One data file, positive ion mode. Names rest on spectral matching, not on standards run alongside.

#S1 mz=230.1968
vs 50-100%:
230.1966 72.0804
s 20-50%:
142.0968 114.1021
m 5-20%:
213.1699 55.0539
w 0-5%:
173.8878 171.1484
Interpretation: Ion C10H24N5O+, likely [M+H]+ of C10H23N5O; structure open. Likely class: Carboxylic acids and derivatives. Confidence 0.99. Retention time: 610 s. Energy setting: 35.
Chance of each structure for C10H23N5O [M+H]+: CC(C)C(N)C(=O)NCCCCNC(=N)N (in silico), p=0.15; CC(C)C(NC(=O)C(N)CCCN)C(=N)N, p=0.04; N=C(NCCCCN)NCCCCNC=O (in silico), p=0.03; none of these, p=0.78
Fragment ions: 55.0539 C4H7+; 72.0804 C4H10N+; 114.1021 C5H12N3+; 142.0968 C6H12N3O+ (loss of C4H12N2); 171.1484 C9H19N2O+ (loss of CH5N3); 213.1699 C10H21N4O+ (loss of NH3); 230.1966 C10H24N5O+ precursor

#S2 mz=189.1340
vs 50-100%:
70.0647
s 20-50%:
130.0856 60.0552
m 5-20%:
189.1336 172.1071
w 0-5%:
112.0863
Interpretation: C7H16N4O2, [M+H]+: Arginine methyl ester or an isomer (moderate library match). C(=O)(OC)C(N)CCCNC(=N)N. Retention time: 611 s. Energy setting: 35.
Fragment ions: 70.0647 C4H8N+; 112.0863 C5H10N3+ (loss of C2H7NO2); 130.0856 C6H12NO2+ (loss of CH5N3); 172.1071 C7H14N3O2+ (loss of NH3); 189.1336 C7H17N4O2+ precursor

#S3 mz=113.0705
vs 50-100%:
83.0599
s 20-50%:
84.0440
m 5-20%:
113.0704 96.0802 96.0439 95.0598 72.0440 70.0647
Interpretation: Ion formula C5H9N2O+; adduct and structure open. Possibly formed in the source. Confidence 0.99. Retention time: 611 s. Energy setting: 35.
Fragment ions: 70.0647 C4H8N+ (loss of HNCO); 72.0440 C3H6NO+ (loss of C2H3N); 83.0599 C4H7N2+ (loss of CH2O); 84.0440 C4H6NO+ (loss of CH3N); 95.0598 C5H7N2+ (loss of H2O); 96.0439 C5H6NO+ (loss of NH3); 113.0704 C5H9N2O+ precursor

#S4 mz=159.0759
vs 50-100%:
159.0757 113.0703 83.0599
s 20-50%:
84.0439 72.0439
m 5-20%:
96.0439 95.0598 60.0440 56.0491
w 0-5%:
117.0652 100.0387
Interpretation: Putatively 5-hydroxyectoine (C6H10N2O3, [M+H]+): CC1=NC(C(=O)O)C(O)CN1. Compound class: Carboxylic acids and derivatives. Retention time: 612 s. Energy setting: 35.
Fragment ions: 56.0491 C3H6N+; 60.0440 C2H6NO+ (loss of C4H5NO2); 72.0439 C3H6NO+ (loss of C3H5NO2); 83.0599 C4H7N2+ (loss of C2H4O3); 84.0439 C4H6NO+ (loss of C2H5NO2); 95.0598 C5H7N2+ (loss of CH2O2 + H2O); 96.0439 C5H6NO+ (loss of CH5NO2); 100.0387 C4H6NO2+ (loss of C2H5NO); 113.0703 C5H9N2O+ (loss of CH2O2); 117.0652 C4H9N2O2+ (loss of C2H2O); 159.0757 C6H11N2O3+ precursor

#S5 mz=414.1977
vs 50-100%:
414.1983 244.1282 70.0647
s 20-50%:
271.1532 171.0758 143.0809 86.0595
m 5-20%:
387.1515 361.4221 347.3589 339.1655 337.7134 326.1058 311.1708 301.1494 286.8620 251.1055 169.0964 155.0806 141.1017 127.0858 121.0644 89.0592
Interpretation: Ion C17H28N5O7+, likely [M+H]+ of C17H27N5O7; structure open. Likely class: Polypeptides. Confidence 0.93. Retention time: 612 s. Energy setting: 35.
Chance of each structure for C17H27N5O7 [M+H]+: CC(NC(=O)C1CCCN1C(=O)CNC(=O)C1CC(O)CN1)C(=O)NCC(=O)O (in silico), p=0.17; none of these, p=0.83
Fragment ions: 70.0647 C4H8N+; 86.0595 C4H8NO+; 89.0592 C4H9O2+; 121.0644 C8H9O+; 127.0858 C6H11N2O+; 141.1017 C7H13N2O+; 143.0809 C6H11N2O2+; 155.0806 C7H11N2O2+; 169.0964 C8H13N2O2+; 171.0758 C7H11N2O3+; 244.1282 C10H18N3O4+; 301.1494 C12H21N4O5+; 339.1655 C15H23N4O5+ (loss of C2H5NO2); 414.1983 C17H28N5O7+ precursor

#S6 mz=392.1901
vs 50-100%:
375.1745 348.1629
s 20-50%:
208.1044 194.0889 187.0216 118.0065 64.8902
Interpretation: Unassigned. Retention time: 613 s. Energy setting: 35.

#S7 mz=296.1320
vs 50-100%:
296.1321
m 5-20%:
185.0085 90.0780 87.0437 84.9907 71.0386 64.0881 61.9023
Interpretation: No annotation. Retention time: 613 s. Energy setting: 35.

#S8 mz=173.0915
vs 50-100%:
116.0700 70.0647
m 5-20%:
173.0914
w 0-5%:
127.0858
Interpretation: Ion formula C7H13N2O3+; adduct and structure open. Likely class: Carboxylic acids and derivatives. Possibly formed in the source. Confidence 1.00. Retention time: 613 s. Energy setting: 35.
Fragment ions: 70.0647 C4H8N+; 116.0700 C5H10NO2+ (loss of C2H3NO); 173.0914 C7H13N2O3+ precursor

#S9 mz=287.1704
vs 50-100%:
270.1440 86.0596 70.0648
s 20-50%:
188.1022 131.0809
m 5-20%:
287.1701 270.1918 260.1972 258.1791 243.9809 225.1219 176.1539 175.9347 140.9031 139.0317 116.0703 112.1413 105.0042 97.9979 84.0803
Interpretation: Ion formula C12H23N4O4+; adduct and structure open. Confidence 0.92. Retention time: 616 s. Energy setting: 35.
Chance of each structure for C12H19N3O4 [M+NH4]+: Pro-Pro-Gly, O=C(O)CNC(=O)C1CCCN1C(=O)C1CCCN1, p=0.11; none of these, p=0.89
Fragment ions: 70.0648 C4H8N+; 84.0803 C5H10N+; 86.0596 C4H8NO+; 116.0703 C5H10NO2+; 131.0809 C5H11N2O2+; 188.1022 C7H14N3O3+ (loss of C5H9NO); 225.1219 C11H17N2O3+ (loss of CH6N2O); 270.1440 C12H20N3O4+ (loss of NH3); 287.1701 C12H23N4O4+ precursor

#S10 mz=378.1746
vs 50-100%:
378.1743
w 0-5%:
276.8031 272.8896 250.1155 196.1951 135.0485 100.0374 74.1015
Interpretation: No confident match or formula. Retention time: 617 s. Energy setting: 35.

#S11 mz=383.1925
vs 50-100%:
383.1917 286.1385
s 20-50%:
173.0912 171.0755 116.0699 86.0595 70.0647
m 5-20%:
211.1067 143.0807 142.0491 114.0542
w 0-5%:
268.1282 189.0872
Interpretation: Ion C17H27N4O6+, likely [M+H]+ of C17H26N4O6; structure open. Confidence 0.96. Retention time: 618 s. Energy setting: 35.
Chance of each structure for C17H26N4O6 [M+H]+: O=C(O)C1CCCN1C(=O)CNC(=O)C1CC(O)CN1C(=O)C1CCCN1 (in silico), p=0.20; none of these, p=0.80
Fragment ions: 70.0647 C4H8N+; 86.0595 C4H8NO+; 114.0542 C5H8NO2+; 116.0699 C5H10NO2+; 142.0491 C6H8NO3+; 143.0807 C6H11N2O2+; 171.0755 C7H11N2O3+; 173.0912 C7H13N2O3+; 211.1067 C10H15N2O3+; 268.1282 C12H18N3O4+; 286.1385 C12H20N3O5+ (loss of C5H7NO); 383.1917 C17H27N4O6+ precursor

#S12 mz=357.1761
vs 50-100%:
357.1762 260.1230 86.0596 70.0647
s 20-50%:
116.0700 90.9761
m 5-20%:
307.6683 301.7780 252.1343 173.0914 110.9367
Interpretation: Ion C15H25N4O6+, likely [M+H]+ of C15H24N4O6; structure open. Confidence 0.95. Retention time: 619 s. Energy setting: 35.
Chance of each structure for C15H24N4O6 [M+H]+: O=C(NC(CO)C(=O)NCC(=O)N1CCCC1C(=O)O)C1CCCN1 (in silico), p=0.10; CC(NC(=O)C1CC(O)CN1)C(=O)NCC(=O)N1CCCC1C(=O)O, p=0.06; none of these, p=0.84
Fragment ions: 70.0647 C4H8N+; 86.0596 C4H8NO+; 116.0700 C5H10NO2+; 173.0914 C7H13N2O3+; 260.1230 C10H18N3O5+ (loss of C5H7NO); 357.1762 C15H25N4O6+ precursor

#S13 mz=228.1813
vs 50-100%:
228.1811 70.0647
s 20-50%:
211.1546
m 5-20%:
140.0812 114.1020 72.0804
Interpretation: Ion C10H22N5O+, likely [M+H]+ of C10H21N5O; structure open. Likely class: Carboxylic acids and derivatives. Confidence 0.98. Retention time: 619 s. Energy setting: 35.
Chance of each structure for C10H21N5O [M+H]+: N=C(N)NCCCCNC(=O)C1CCCN1 (in silico), p=0.16; none of these, p=0.84
Fragment ions: 70.0647 C4H8N+; 72.0804 C4H10N+; 114.1020 C5H12N3+; 140.0812 C6H10N3O+ (loss of C4H12N2); 211.1546 C10H19N4O+ (loss of NH3); 228.1811 C10H22N5O+ precursor

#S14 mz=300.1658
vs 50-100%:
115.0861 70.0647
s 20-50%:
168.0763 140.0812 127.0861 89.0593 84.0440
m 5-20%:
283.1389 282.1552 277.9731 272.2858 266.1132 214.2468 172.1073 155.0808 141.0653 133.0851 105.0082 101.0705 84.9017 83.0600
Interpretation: Ion C12H22N5O4+, likely [M+H]+ of C12H21N5O4; structure open. Confidence 0.96. Retention time: 619 s. Energy setting: 35.
Chance of each structure for C12H21N5O4 [M+H]+: NC(=O)CCC(N)C(=O)NCC(=O)N1CCCC1C(N)=O (in silico), p=0.14; NCC(=O)NC(CCC(N)=O)C(=O)N1CCCC1C(N)=O (in silico), p=0.03; none of these, p=0.83
Fragment ions: 70.0647 C4H8N+; 83.0600 C4H7N2+; 84.0440 C4H6NO+; 89.0593 C4H9O2+; 101.0705 C4H9N2O+; 115.0861 C5H11N2O+; 127.0861 C6H11N2O+; 133.0851 C6H13O3+; 140.0812 C6H10N3O+; 141.0653 C6H9N2O2+; 155.0808 C7H11N2O2+; 168.0763 C7H10N3O2+; 172.1073 C7H14N3O2+; 282.1552 C12H20N5O3+ (loss of H2O); 283.1389 C12H19N4O4+ (loss of NH3)

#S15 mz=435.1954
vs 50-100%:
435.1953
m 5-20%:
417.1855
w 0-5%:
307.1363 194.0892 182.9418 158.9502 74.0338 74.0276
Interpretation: Unassigned. Retention time: 620 s. Energy setting: 35.

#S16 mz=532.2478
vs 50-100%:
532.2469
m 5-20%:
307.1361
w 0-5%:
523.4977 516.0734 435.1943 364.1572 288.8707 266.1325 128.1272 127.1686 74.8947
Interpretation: No confident match or formula. Retention time: 626 s. Energy setting: 35.

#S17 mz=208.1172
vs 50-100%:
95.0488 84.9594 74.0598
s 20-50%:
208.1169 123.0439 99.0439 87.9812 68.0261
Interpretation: Ion formula C8H18NO5+; adduct and structure open. Confidence 0.91. Retention time: 627 s. Energy setting: 35.
Fragment ions: 74.0598 C3H8NO+; 95.0488 C6H7O+; 99.0439 C5H7O2+; 123.0439 C7H7O2+ (loss of CH11NO3); 208.1169 C8H18NO5+ precursor

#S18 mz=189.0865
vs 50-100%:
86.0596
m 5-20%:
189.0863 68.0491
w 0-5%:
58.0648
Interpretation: Ion C7H13N2O4+, likely [M+H]+ of C7H12N2O4; structure open. Likely class: Carboxylic acids and derivatives. Confidence 1.00. Retention time: 628 s. Energy setting: 35.
Chance of each structure for C7H12N2O4 [M+H]+: O=C(O)CNC(=O)C1CC(O)CN1, p=0.46; none of these, p=0.54
Fragment ions: 68.0491 C4H6N+; 86.0596 C4H8NO+; 189.0863 C7H13N2O4+ precursor

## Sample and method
Source: Homo sapiens
Instrument: Obitrap ID-X Tribrid
Study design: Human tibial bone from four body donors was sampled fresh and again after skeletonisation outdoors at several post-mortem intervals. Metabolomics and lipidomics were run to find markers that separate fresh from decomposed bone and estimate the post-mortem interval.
This injection: time: 834 days post-mortem; clinical group: deceased body donor; decomposition stage: Skeletonised; method: HILIC, positive ESI, metabolomics; material: tibial bone
Study: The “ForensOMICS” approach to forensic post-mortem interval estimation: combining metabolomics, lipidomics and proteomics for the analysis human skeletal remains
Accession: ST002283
